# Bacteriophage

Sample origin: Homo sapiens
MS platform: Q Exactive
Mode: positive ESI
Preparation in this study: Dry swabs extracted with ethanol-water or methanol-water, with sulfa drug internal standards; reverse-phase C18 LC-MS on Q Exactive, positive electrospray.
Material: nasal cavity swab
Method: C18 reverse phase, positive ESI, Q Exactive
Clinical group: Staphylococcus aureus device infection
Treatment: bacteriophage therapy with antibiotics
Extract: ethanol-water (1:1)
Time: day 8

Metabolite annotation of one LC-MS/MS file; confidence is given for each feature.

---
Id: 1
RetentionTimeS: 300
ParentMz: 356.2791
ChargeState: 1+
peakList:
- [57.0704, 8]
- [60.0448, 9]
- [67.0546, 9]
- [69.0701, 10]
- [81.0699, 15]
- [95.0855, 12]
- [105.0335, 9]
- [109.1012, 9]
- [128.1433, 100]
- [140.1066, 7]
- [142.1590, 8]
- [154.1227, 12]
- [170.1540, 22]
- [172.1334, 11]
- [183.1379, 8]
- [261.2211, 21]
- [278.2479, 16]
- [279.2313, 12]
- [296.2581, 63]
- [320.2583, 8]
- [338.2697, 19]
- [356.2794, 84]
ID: The ion is C20H38NO4+.
Peak assignments: 57.0704: C4H9+; 60.0448: C2H6NO+; 67.0546: C5H7+; 69.0701: C5H9+; 81.0699: C6H9+; 95.0855: C7H11+; 105.0335: C7H5O+; 109.1012: C8H13+; 128.1433: C8H18N+; 140.1066: C8H14NO+; 142.1590: C9H20N+; 154.1227: C9H16NO+; 170.1540: C10H20NO+; 172.1334: C9H18NO2+; 183.1379: C11H19O2+; 261.2211: C18H29O+ (C2H9NO3 lost); 278.2479: C18H32NO+ (C2H6O3 lost); 279.2313: C18H31O2+ (C2H7NO2 lost); 296.2581: C18H34NO2+ (C2H4O2 lost); 320.2583: C20H34NO2+ (2 H2O lost); 338.2697: C20H36NO3+ (H2O lost); 356.2794: precursor

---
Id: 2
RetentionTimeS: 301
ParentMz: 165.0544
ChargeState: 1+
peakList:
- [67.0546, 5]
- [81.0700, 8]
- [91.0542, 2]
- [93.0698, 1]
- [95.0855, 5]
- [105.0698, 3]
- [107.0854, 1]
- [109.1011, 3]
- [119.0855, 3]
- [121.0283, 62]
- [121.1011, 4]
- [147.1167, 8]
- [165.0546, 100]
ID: The ion is C9H9O3+.
Peak assignments: 67.0546: C5H7+ (C4H2O3 lost); 81.0700: C6H9+ (C3O3 lost); 121.0283: C7H5O2+ (C2H4O lost); 165.0546: precursor

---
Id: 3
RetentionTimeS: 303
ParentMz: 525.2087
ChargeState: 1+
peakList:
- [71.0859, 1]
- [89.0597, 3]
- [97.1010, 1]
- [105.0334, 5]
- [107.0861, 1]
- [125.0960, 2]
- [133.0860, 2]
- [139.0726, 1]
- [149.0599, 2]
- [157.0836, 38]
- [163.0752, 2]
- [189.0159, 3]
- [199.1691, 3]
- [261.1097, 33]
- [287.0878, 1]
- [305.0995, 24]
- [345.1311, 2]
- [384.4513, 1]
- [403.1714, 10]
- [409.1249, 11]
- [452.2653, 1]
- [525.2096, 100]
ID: Likely formula C27H34O9 ([M+Na]+, ion C27H34NaO9+). Class: Benzene and substituted derivatives.
Peak assignments: 89.0597: C4H9O2+; 105.0334: C7H5O+; 125.0960: C8H13O+; 133.0860: C6H13O3+; 149.0599: C9H9O2+; 157.0836: C6H14NaO3+; 163.0752: C10H11O2+; 189.0159: C8H6NaO4+; 199.1691: C12H23O2+; 261.1097: C13H18NaO4+; 305.0995: C14H18NaO6+; 345.1311: C17H22NaO6+; 403.1714: C20H28NaO7+; 409.1249: C21H22NaO7+; 525.2096: precursor

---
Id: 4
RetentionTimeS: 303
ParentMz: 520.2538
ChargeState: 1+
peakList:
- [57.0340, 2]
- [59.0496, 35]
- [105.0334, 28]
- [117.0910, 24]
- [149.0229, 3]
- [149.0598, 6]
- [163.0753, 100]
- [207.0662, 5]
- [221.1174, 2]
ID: Likely formula C27H34O9 ([M+NH4]+, ion C27H38NO9+).
Peak assignments: 59.0496: C3H7O+; 105.0334: C7H5O+; 117.0910: C6H13O2+; 149.0598: C9H9O2+; 163.0753: C10H11O2+

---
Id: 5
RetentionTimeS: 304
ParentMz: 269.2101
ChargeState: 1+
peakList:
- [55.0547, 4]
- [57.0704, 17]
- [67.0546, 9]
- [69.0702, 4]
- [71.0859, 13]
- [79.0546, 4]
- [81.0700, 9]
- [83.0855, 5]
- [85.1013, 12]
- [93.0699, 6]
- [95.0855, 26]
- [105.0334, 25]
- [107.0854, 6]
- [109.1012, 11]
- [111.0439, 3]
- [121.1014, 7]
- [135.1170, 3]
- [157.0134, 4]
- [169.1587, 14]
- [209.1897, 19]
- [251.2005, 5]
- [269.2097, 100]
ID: The ion is C16H29O3+.
Peak assignments: 55.0547: C4H7+; 57.0704: C4H9+; 67.0546: C5H7+; 69.0702: C5H9+; 71.0859: C5H11+; 79.0546: C6H7+; 81.0700: C6H9+; 83.0855: C6H11+; 85.1013: C6H13+; 93.0699: C7H9+; 95.0855: C7H11+; 105.0334: C7H5O+; 107.0854: C8H11+; 109.1012: C8H13+; 111.0439: C6H7O2+; 121.1014: C9H13+; 135.1170: C10H15+; 169.1587: C11H21O+; 209.1897: C14H25O+ (C2H4O2 lost); 251.2005: C16H27O2+ (H2O lost); 269.2097: precursor
Candidates for C16H30O4 [M+H-H2O]+, with the chance of each: CCCCCCCCCCC(=O)CCC(O)CC(=O)O (in silico) (0.11); none of these (0.89)

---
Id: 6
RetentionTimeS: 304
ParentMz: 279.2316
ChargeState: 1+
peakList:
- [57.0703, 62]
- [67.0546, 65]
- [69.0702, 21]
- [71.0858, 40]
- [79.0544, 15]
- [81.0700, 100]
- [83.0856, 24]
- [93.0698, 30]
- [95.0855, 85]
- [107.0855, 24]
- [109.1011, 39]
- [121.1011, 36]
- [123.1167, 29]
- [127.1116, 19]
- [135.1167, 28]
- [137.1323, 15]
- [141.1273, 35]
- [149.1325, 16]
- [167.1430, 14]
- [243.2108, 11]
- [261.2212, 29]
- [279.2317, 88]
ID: The ion is C18H31O2+.
Peak assignments: 57.0703: C4H9+; 67.0546: C5H7+; 69.0702: C5H9+; 71.0858: C5H11+; 79.0544: C6H7+; 81.0700: C6H9+; 83.0856: C6H11+; 93.0698: C7H9+; 95.0855: C7H11+; 107.0855: C8H11+; 109.1011: C8H13+; 121.1011: C9H13+; 123.1167: C9H15+; 127.1116: C8H15O+; 135.1167: C10H15+; 137.1323: C10H17+; 141.1273: C9H17O+; 149.1325: C11H17+; 167.1430: C11H19O+; 243.2108: C18H27+ (2 H2O lost); 261.2212: C18H29O+ (H2O lost); 279.2317: precursor

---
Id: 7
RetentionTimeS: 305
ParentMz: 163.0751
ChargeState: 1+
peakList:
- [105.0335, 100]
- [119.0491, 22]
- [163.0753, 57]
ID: The ion is C10H11O2+.
Peak assignments: 105.0335: C7H5O+ (C3H6O lost); 119.0491: C8H7O+ (C2H4O lost); 163.0753: precursor

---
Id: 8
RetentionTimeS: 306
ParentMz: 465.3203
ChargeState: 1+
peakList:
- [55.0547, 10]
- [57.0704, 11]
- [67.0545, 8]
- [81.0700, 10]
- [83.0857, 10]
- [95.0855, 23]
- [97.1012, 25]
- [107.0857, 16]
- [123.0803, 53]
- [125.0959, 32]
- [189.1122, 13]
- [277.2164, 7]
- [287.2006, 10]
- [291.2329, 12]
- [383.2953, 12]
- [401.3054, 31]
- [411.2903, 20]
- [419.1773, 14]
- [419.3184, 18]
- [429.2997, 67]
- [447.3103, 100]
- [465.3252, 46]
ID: The ion is C27H45O6+.
Peak assignments: 55.0547: C4H7+; 57.0704: C4H9+; 67.0545: C5H7+; 81.0700: C6H9+; 83.0857: C6H11+; 95.0855: C7H11+; 97.1012: C7H13+; 107.0857: C8H11+; 123.0803: C8H11O+; 125.0959: C8H13O+; 189.1122: C9H17O4+; 277.2164: C18H29O2+; 287.2006: C19H27O2+; 291.2329: C19H31O2+; 383.2953: C26H39O2+ (CH6O4 lost); 401.3054: C26H41O3+ (CH2O2 + H2O lost); 411.2903: C27H39O3+ (3 H2O lost); 429.2997: C27H41O4+ (2 H2O lost); 447.3103: C27H43O5+ (H2O lost); 465.3252: precursor

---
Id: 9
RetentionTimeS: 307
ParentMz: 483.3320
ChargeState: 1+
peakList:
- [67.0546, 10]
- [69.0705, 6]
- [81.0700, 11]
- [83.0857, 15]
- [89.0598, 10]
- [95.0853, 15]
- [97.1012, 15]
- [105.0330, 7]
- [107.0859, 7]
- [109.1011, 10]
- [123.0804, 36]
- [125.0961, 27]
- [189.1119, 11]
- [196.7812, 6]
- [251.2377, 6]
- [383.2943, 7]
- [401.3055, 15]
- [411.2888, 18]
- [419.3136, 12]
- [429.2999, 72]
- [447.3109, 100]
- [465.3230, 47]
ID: The ion is C27H47O7+. Another ion of the same compound would help confirm this.
Peak assignments: 67.0546: C5H7+; 69.0705: C5H9+; 81.0700: C6H9+; 83.0857: C6H11+; 95.0853: C7H11+; 97.1012: C7H13+; 105.0330: C7H5O+; 107.0859: C8H11+; 109.1011: C8H13+; 123.0804: C8H11O+; 125.0961: C8H13O+; 189.1119: C9H17O4+; 251.2377: C17H31O+; 383.2943: C26H39O2+; 401.3055: C26H41O3+ (CH6O4 lost); 411.2888: C27H39O3+ (H8O4 lost); 419.3136: C26H43O4+ (CH2O2 + H2O lost); 429.2999: C27H41O4+ (3 H2O lost); 447.3109: C27H43O5+ (2 H2O lost); 465.3230: C27H45O6+ (H2O lost)

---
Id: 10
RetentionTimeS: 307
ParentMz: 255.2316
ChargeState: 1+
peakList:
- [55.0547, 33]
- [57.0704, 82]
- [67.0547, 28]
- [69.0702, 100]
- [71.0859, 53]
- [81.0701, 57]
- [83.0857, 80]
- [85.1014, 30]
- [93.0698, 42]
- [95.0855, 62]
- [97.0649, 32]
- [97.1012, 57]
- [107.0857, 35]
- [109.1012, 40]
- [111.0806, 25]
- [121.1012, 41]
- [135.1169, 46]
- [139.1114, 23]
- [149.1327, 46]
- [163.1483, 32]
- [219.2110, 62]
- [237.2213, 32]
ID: The ion is C16H31O2+. Class: Fatty Acyls.
Peak assignments: 55.0547: C4H7+; 57.0704: C4H9+; 67.0547: C5H7+; 69.0702: C5H9+; 71.0859: C5H11+; 81.0701: C6H9+; 83.0857: C6H11+; 85.1014: C6H13+; 93.0698: C7H9+; 95.0855: C7H11+; 97.0649: C6H9O+; 97.1012: C7H13+; 107.0857: C8H11+; 109.1012: C8H13+; 111.0806: C7H11O+; 121.1012: C9H13+; 135.1169: C10H15+; 139.1114: C9H15O+; 219.2110: C16H27+ (2 H2O lost); 237.2213: C16H29O+ (H2O lost)

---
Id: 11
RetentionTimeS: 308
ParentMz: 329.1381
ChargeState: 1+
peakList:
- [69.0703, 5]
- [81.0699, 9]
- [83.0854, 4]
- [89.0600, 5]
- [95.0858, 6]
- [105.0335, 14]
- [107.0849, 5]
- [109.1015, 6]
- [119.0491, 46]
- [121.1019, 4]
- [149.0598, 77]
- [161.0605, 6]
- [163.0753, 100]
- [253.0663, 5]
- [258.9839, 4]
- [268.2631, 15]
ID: The ion is C19H21O5+.
Peak assignments: 69.0703: C5H9+; 81.0699: C6H9+; 83.0854: C6H11+; 95.0858: C7H11+; 105.0335: C7H5O+; 107.0849: C8H11+; 109.1015: C8H13+; 119.0491: C8H7O+; 121.1019: C9H13+; 149.0598: C9H9O2+; 161.0605: C10H9O2+; 163.0753: C10H11O2+

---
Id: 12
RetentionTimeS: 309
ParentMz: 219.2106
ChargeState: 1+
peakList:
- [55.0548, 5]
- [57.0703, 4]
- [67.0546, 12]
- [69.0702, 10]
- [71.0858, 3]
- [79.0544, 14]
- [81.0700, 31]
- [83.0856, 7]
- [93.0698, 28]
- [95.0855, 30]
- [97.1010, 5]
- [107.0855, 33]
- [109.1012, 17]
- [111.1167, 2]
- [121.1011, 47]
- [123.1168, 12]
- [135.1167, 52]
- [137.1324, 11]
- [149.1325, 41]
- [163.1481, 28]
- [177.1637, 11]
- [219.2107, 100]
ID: The ion is C16H27+.
Peak assignments: 55.0548: C4H7+; 57.0703: C4H9+; 67.0546: C5H7+; 69.0702: C5H9+; 71.0858: C5H11+; 79.0544: C6H7+; 81.0700: C6H9+; 83.0856: C6H11+; 93.0698: C7H9+; 95.0855: C7H11+; 97.1010: C7H13+; 107.0855: C8H11+; 109.1012: C8H13+; 121.1011: C9H13+ (C7H14 lost); 123.1168: C9H15+ (C7H12 lost); 135.1167: C10H15+ (C6H12 lost); 137.1324: C10H17+ (C6H10 lost); 149.1325: C11H17+ (C5H10 lost); 163.1481: C12H19+ (C4H8 lost); 177.1637: C13H21+ (C3H6 lost); 219.2107: precursor
